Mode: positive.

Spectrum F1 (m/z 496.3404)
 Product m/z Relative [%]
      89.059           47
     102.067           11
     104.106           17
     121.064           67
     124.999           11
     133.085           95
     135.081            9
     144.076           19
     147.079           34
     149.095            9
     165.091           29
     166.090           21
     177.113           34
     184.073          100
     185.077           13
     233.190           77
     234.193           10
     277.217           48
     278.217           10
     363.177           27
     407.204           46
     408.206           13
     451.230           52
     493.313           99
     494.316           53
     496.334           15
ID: Lipid: LPC 16:0 (C24H50NO7P, [M+H]+). Retention time: 6.5 min.
Annotated peaks: m/z 496.334 precursor; m/z 233.190 C16H25O+; m/z 184.073 C5H15NO4P+; m/z 165.091 C10H13O2+; m/z 149.095 C10H13O+; m/z 147.079 C10H11O+; m/z 135.081 C9H11O+; m/z 124.999 C2H6O4P+; m/z 121.064 C8H9O+; m/z 104.106 C5H14NO+

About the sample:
Source: Homo sapiens
MS platform: maXis
Preparation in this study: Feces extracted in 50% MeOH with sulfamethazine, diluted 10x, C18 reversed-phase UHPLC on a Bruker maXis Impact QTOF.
Sample metadata: method: C18 RP-UHPLC, Bruker maXis Impact; treatment: with buffer; extract: 50% methanol; clinical group: HIV infection with opioid and methamphetamine addiction; material: feces
Study: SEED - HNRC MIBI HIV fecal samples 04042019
Keywords: CMI, SEED, HIV, fecal, Human
Repository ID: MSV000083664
